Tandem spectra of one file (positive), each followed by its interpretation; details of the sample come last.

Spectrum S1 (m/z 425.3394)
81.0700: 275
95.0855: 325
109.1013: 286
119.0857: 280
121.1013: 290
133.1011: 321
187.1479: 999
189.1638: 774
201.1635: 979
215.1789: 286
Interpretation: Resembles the [M+H-H2O]+ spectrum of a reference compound (CC(=CCCC(C)C1CCC2(C)C3=CCC4C(C)(C)C(=O)CCC4(C)C3CCC12C)C(=O)O, m/z 437.3414); the precursor differs by -C. That gives C29H45O2+. The scaffold is a hypothesis. tR 5.8 min.
Peak formulas, by exact mass: 81.0700: C6H9+; 95.0855: C7H11+; 109.1013: C8H13+; 119.0857: C9H11+; 121.1013: C9H13+; 133.1011: C10H13+; 187.1479: C14H19+; 189.1638: C14H21+; 201.1635: C15H21+; 215.1789: C16H23+

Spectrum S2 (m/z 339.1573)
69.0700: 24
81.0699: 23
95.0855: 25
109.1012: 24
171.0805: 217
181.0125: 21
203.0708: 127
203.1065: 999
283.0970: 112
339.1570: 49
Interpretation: The ion is C21H23O4+. tR 5.8 min.
Peak formulas, by exact mass: 171.0805: C12H11O+; 203.0708: C12H11O3+; 203.1065: C13H15O2+; 283.0970: C17H15O4+ (loss of C4H8); 339.1570: C21H23O4+ (precursor)

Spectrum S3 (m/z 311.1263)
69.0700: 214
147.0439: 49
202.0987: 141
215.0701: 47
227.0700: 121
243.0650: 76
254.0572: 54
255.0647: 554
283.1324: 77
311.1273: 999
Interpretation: The ion is C19H19O4+. tR 5.8 min.
Peak formulas, by exact mass: 69.0700: C5H9+; 147.0439: C9H7O2+; 202.0987: C13H14O2+•; 215.0701: C13H11O3+ (loss of C6H8O); 227.0700: C14H11O3+ (loss of C5H8O); 243.0650: C14H11O4+ (loss of C5H8); 255.0647: C15H11O4+ (loss of C4H8); 283.1324: C18H19O3+ (loss of CO); 311.1273: C19H19O4+ (precursor)

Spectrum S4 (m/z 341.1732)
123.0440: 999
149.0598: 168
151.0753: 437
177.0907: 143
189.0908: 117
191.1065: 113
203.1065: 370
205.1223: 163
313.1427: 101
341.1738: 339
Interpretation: The ion is C21H25O4+. tR 5.9 min.
Peak formulas, by exact mass: 123.0440: C7H7O2+; 149.0598: C9H9O2+; 151.0753: C9H11O2+; 177.0907: C11H13O2+; 189.0908: C12H13O2+; 191.1065: C12H15O2+; 203.1065: C13H15O2+; 205.1223: C13H17O2+; 313.1427: C19H21O4+ (loss of C2H4); 341.1738: C21H25O4+ (precursor)

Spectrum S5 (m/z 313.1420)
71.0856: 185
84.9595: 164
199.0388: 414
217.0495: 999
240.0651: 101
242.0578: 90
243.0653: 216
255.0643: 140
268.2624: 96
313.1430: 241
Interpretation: The ion is C19H21O4+. tR 6.0 min.
Peak formulas, by exact mass: 71.0856: C5H11+; 199.0388: C12H7O3+; 217.0495: C12H9O4+ (loss of C7H12); 243.0653: C14H11O4+ (loss of C5H10); 255.0643: C15H11O4+ (loss of C4H10); 313.1430: C19H21O4+ (precursor)

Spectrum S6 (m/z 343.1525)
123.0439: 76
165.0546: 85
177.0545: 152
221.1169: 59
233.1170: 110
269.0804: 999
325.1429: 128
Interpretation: The ion is C20H23O5+. tR 6.0 min.
Peak formulas, by exact mass: 123.0439: C7H7O2+; 165.0546: C9H9O3+; 177.0545: C10H9O3+; 221.1169: C13H17O3+; 233.1170: C14H17O3+; 269.0804: C16H13O4+ (loss of C4H10O); 325.1429: C20H21O4+ (loss of H2O)

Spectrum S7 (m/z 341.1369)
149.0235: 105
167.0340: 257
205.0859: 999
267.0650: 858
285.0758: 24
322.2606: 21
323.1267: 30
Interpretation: The ion is C20H21O5+. tR 6.0 min.
Peak formulas, by exact mass: 149.0235: C8H5O3+; 167.0340: C8H7O4+; 205.0859: C12H13O3+; 267.0650: C16H11O4+ (loss of C4H10O)

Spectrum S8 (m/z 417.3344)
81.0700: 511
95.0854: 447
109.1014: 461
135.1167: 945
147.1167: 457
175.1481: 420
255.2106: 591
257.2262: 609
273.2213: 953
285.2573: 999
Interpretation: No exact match. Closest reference: 24(S)-hydroxycholesterol, CC(C)C(O)CCC(C)C1CCC2C3CC=C4CC(O)CCC4(C)C3CCC12C ([M+H-H2O]+ 385.3465), shifted by +31.9898 (+O2). Ion formula C27H45O3+. Treat the relationship as a lead only. tR 6.2 min.
Peak formulas, by exact mass: 81.0700: C6H9+; 95.0854: C7H11+; 109.1014: C8H13+; 135.1167: C10H15+; 147.1167: C11H15+; 175.1481: C13H19+; 255.2106: C19H27+; 257.2262: C19H29+; 285.2573: C21H33+

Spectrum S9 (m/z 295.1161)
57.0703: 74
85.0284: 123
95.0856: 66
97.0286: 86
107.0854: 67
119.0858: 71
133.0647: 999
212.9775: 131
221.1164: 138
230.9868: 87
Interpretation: The ion is C15H19O6+. tR 6.3 min.
Peak formulas, by exact mass: 57.0703: C4H9+; 85.0284: C4H5O2+; 95.0856: C7H11+; 97.0286: C5H5O2+; 107.0854: C8H11+; 119.0858: C9H11+; 133.0647: C9H9O+; 221.1164: C13H17O3+ (loss of C2H2O3)

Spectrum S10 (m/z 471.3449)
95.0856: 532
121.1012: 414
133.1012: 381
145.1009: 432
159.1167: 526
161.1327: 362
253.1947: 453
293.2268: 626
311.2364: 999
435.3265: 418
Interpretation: The ion is C30H47O4+. tR 6.3 min.
Peak formulas, by exact mass: 95.0856: C7H11+; 121.1012: C9H13+; 133.1012: C10H13+; 145.1009: C11H13+; 159.1167: C12H15+; 161.1327: C12H17+; 253.1947: C19H25+; 293.2268: C22H29+; 311.2364: C22H31O+; 435.3265: C30H43O2+ (loss of 2 H2O)

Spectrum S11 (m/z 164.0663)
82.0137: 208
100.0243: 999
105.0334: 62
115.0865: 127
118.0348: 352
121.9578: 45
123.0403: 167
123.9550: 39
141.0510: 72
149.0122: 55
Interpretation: No confident match or formula. tR 6.3 min.

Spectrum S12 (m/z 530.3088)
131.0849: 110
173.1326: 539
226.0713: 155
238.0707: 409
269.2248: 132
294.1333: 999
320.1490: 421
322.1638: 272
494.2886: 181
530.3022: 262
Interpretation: Best ion formula, uncertain: C30H44NO7+. tR 6.4 min.
Possible structures for C30H40O7 [M+NH4]+ (probability): 27-O-acetyl-withaferin A, CC(=O)OCC1=C(C)CC(C(C)C2CCC3C4CC5OC56C(O)C=CC(=O)C6(C)C4CCC23C)OC1=O 0.15; Kihadalactone A, CC(=O)OC1CC2C(C)(C)OC(=O)CC(OC(C)=O)C2(C)C2CCC3(C)C(=CCC3c3ccoc3)C12C 0.03; not listed 0.82
Peak formulas, by exact mass: 131.0849: C10H11+; 173.1326: C13H17+; 226.0713: C10H12NO5+; 238.0707: C11H12NO5+; 294.1333: C15H20NO5+; 320.1490: C17H22NO5+; 322.1638: C17H24NO5+; 494.2886: C30H40NO5+ (loss of 2 H2O)

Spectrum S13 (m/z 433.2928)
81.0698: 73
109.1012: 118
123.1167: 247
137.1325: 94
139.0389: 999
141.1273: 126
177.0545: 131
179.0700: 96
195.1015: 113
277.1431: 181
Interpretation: The ion is C26H41O5+. tR 6.4 min.
Peak formulas, by exact mass: 81.0698: C6H9+; 109.1012: C8H13+; 123.1167: C9H15+; 137.1325: C10H17+; 139.0389: C7H7O3+; 141.1273: C9H17O+; 177.0545: C10H9O3+; 179.0700: C10H11O3+; 195.1015: C11H15O3+; 277.1431: C16H21O4+

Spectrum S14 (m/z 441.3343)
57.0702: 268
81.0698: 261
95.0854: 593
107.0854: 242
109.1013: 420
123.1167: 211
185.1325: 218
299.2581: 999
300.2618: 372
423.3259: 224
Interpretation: The ion is C29H45O3+. tR 6.4 min.
Peak formulas, by exact mass: 57.0702: C4H9+; 81.0698: C6H9+; 95.0854: C7H11+; 107.0854: C8H11+; 109.1013: C8H13+; 123.1167: C9H15+; 185.1325: C14H17+; 299.2581: C18H35O3+; 423.3259: C29H43O2+ (loss of H2O)

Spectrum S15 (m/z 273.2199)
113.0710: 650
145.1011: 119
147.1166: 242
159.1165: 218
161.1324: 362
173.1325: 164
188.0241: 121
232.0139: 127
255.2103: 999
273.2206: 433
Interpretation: The ion is C19H29O+. tR 6.4 min.
Peak formulas, by exact mass: 145.1011: C11H13+; 147.1166: C11H15+; 159.1165: C12H15+; 161.1324: C12H17+; 173.1325: C13H17+; 255.2103: C19H27+ (loss of H2O); 273.2206: C19H29O+ (precursor)

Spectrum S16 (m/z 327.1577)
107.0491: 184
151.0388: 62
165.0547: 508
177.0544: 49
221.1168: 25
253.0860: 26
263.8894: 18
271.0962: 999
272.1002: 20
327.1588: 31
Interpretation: Ion C20H23O4+, likely [M+H]+ of C20H22O4; structure open. Likely class: Linear 1,3-diarylpropanoids. tR 6.5 min.
Possible structures for C20H22O4 [M+H]+ (probability): CC(C)=CCc1c(O)ccc(C(=O)CCc2ccc(O)cc2)c1O 0.26; not listed 0.74
Peak formulas, by exact mass: 107.0491: C7H7O+; 151.0388: C8H7O3+; 165.0547: C9H9O3+; 177.0544: C10H9O3+; 271.0962: C16H15O4+ (loss of C4H8); 327.1588: C20H23O4+ (precursor)

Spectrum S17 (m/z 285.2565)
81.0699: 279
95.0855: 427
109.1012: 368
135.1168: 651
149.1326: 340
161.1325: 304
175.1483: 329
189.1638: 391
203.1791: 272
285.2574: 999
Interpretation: The ion is C21H33+. Likely class: Steroids and steroid derivatives. tR 6.5 min.
Possible structures (probability): pregnanediol, CC(O)C1CCC2C3CCC4CC(O)CCC4(C)C3CCC12C as [M+H-2H2O]+ 0.23; 5alpha-pregnene-3beta-ol, C=CC1CCC2C3CCC4CC(O)CCC4(C)C3CCC12C as [M+H-H2O]+ 0.04; not listed 0.73
Peak formulas, by exact mass: 81.0699: C6H9+; 95.0855: C7H11+; 109.1012: C8H13+; 135.1168: C10H15+; 149.1326: C11H17+; 161.1325: C12H17+; 175.1483: C13H19+; 189.1638: C14H21+ (loss of C7H12); 203.1791: C15H23+ (loss of C6H10); 285.2574: C21H33+ (precursor)

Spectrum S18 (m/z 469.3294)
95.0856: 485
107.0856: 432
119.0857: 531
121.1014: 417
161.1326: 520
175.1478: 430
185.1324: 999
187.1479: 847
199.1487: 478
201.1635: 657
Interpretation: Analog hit: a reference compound | C=C(C)C1CCC2(C(=O)O)CCC3(C)C(CCC4C5(C)CCC(=O)C(C)(C)C5C(O)CC43C)C12 | [M+H]+ | delta -2.0157 | -H2. Ion C30H45O4+, neutral C30H44O4. Probably two fewer hydrogens (one more ring or double bond); the site is not known. The scaffold is a hypothesis. tR 6.5 min.
Peak formulas, by exact mass: 95.0856: C7H11+; 107.0856: C8H11+; 119.0857: C9H11+; 121.1014: C9H13+; 161.1326: C12H17+; 175.1478: C13H19+; 185.1324: C14H17+; 187.1479: C14H19+; 199.1487: C15H19+; 201.1635: C15H21+

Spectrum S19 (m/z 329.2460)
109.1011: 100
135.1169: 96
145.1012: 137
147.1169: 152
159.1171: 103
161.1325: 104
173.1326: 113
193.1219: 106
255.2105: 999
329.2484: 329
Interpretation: The ion is C22H33O2+. tR 6.6 min.
Peak formulas, by exact mass: 109.1011: C8H13+; 135.1169: C10H15+; 145.1012: C11H13+; 147.1169: C11H15+; 159.1171: C12H15+; 161.1325: C12H17+; 173.1326: C13H17+; 193.1219: C12H17O2+; 255.2105: C19H27+ (loss of C3H6O2); 329.2484: C22H33O2+ (precursor)

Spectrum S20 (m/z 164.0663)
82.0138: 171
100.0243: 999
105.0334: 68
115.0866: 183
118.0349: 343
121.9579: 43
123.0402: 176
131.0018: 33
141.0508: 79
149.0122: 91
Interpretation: Unassigned. tR 6.6 min.

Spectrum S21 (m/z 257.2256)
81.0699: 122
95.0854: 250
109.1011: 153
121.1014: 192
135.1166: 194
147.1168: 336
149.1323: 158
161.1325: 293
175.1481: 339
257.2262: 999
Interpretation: The ion is C19H29+. Likely class: Steroids and steroid derivatives. tR 6.8 min.
Possible structures (probability): Androstane-3,17-diol, CC12CCC3C(CCC4CC(O)CCC43C)C1CCC2O as [M+H-2H2O]+ 0.17; CC12CCCC1C1CC=C3CC(O)CCC3(C)C1CC2 as [M+H-H2O]+ 0.09; CC12CCCC=C1CCC1C2CCC2(C)C(O)CCC12 as [M+H-H2O]+ 0.09; not listed 0.65
Peak formulas, by exact mass: 81.0699: C6H9+; 95.0854: C7H11+; 109.1011: C8H13+; 121.1014: C9H13+; 135.1166: C10H15+; 147.1168: C11H15+; 149.1323: C11H17+; 161.1325: C12H17+ (loss of C7H12); 175.1481: C13H19+ (loss of C6H10); 257.2262: C19H29+ (precursor)

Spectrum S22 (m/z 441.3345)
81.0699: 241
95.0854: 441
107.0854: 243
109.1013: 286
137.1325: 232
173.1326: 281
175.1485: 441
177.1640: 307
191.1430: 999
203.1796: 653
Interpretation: The ion is C29H45O3+. tR 6.8 min.
Peak formulas, by exact mass: 81.0699: C6H9+; 95.0854: C7H11+; 107.0854: C8H11+; 109.1013: C8H13+; 137.1325: C10H17+; 173.1326: C13H17+; 175.1485: C13H19+; 177.1640: C13H21+; 191.1430: C13H19O+; 203.1796: C15H23+

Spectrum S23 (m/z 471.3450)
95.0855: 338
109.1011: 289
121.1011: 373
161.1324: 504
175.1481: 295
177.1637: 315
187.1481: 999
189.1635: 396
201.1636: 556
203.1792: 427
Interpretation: The ion is C30H47O4+. Likely class: Prenol lipids. tR 6.8 min.
Peak formulas, by exact mass: 95.0855: C7H11+; 109.1011: C8H13+; 121.1011: C9H13+; 161.1324: C12H17+; 175.1481: C13H19+; 177.1637: C13H21+; 187.1481: C14H19+; 189.1635: C14H21+; 201.1636: C15H21+; 203.1792: C15H23+

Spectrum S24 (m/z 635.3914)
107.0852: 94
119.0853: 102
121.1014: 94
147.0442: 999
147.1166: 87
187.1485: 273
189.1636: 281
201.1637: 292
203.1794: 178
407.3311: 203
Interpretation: Ion C39H55O7+, likely [M+H]+ of C39H54O7; structure open. tR 6.9 min.
Peak formulas, by exact mass: 107.0852: C8H11+; 119.0853: C9H11+; 121.1014: C9H13+; 147.0442: C9H7O2+; 147.1166: C11H15+; 187.1485: C14H19+; 189.1636: C14H21+; 201.1637: C15H21+; 203.1794: C15H23+; 407.3311: C29H43O+

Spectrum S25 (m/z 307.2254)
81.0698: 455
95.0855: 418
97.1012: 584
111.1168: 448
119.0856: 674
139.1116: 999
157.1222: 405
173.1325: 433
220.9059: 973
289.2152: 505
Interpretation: The ion is C19H31O3+. tR 6.9 min.
Peak formulas, by exact mass: 81.0698: C6H9+; 95.0855: C7H11+; 97.1012: C7H13+; 111.1168: C8H15+; 119.0856: C9H11+; 139.1116: C9H15O+; 157.1222: C9H17O2+; 173.1325: C13H17+; 289.2152: C19H29O2+ (loss of H2O)

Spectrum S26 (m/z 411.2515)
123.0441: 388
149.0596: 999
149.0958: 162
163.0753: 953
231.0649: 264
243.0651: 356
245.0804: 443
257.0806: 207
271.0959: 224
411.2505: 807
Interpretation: Ion C26H35O4+, likely [M+H]+ of C26H34O4; structure open. tR 7.0 min.
Peak formulas, by exact mass: 123.0441: C7H7O2+; 149.0596: C9H9O2+; 149.0958: C10H13O+; 163.0753: C10H11O2+; 231.0649: C13H11O4+; 243.0651: C14H11O4+; 245.0804: C14H13O4+; 257.0806: C15H13O4+; 271.0959: C16H15O4+; 411.2505: C26H35O4+ (precursor)

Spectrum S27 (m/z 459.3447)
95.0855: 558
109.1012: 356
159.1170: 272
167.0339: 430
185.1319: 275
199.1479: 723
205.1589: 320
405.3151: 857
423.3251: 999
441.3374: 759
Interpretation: Ion C29H47O4+, likely [M+H]+ of C29H46O4; structure open. tR 7.0 min.
Peak formulas, by exact mass: 95.0855: C7H11+; 109.1012: C8H13+; 159.1170: C12H15+; 167.0339: C8H7O4+; 185.1319: C14H17+; 199.1479: C15H19+; 205.1589: C14H21O+; 405.3151: C29H41O+ (loss of 3 H2O); 423.3251: C29H43O2+ (loss of 2 H2O); 441.3374: C29H45O3+ (loss of H2O)

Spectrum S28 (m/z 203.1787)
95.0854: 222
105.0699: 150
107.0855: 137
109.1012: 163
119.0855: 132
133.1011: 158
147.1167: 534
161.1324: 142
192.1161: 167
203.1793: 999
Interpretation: The ion is C15H23+. tR 7.2 min.
Peak formulas, by exact mass: 95.0854: C7H11+; 105.0699: C8H9+ (loss of C7H14); 107.0855: C8H11+ (loss of C7H12); 109.1012: C8H13+ (loss of C7H10); 119.0855: C9H11+ (loss of C6H12); 133.1011: C10H13+ (loss of C5H10); 147.1167: C11H15+ (loss of C4H8); 161.1324: C12H17+ (loss of C3H6); 203.1793: C15H23+ (precursor)

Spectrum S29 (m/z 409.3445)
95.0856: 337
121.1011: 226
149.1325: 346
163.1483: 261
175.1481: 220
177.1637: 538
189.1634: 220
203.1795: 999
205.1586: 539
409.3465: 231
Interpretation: The ion is C29H45O+. tR 7.3 min.
Peak formulas, by exact mass: 95.0856: C7H11+; 121.1011: C9H13+; 149.1325: C11H17+; 163.1483: C12H19+; 175.1481: C13H19+; 177.1637: C13H21+; 189.1634: C14H21+; 203.1795: C15H23+; 205.1586: C14H21O+; 409.3465: C29H45O+ (precursor)

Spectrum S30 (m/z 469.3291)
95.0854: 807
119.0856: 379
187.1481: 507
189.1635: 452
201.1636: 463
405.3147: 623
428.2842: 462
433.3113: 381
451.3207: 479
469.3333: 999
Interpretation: Level 3: related to the [M+H]+ ion of a known compound, C=C(C)C1CCC2(C(=O)O)CCC3(C)C(CCC4C5(C)CCC(=O)C(C)(C)C5C(O)CC43C)C12, with -H2 (-2.0157 Da). So [M+H]+ of C30H44O4. The link is tentative. tR 7.4 min.
Peak formulas, by exact mass: 95.0854: C7H11+; 119.0856: C9H11+; 187.1481: C14H19+; 189.1635: C14H21+; 201.1636: C15H21+; 405.3147: C29H41O+ (loss of CH2O2 + H2O); 433.3113: C30H41O2+ (loss of 2 H2O); 451.3207: C30H43O3+ (loss of H2O); 469.3333: C30H45O4+ (precursor)

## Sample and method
Source: Ovis aries
MS platform: Q Exactive
Method: LC-MS/MS, Q Exactive, DDA
Material: feces
Extract: 50% methanol
Dataset: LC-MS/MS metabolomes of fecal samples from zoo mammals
Tags: Feces
MassIVE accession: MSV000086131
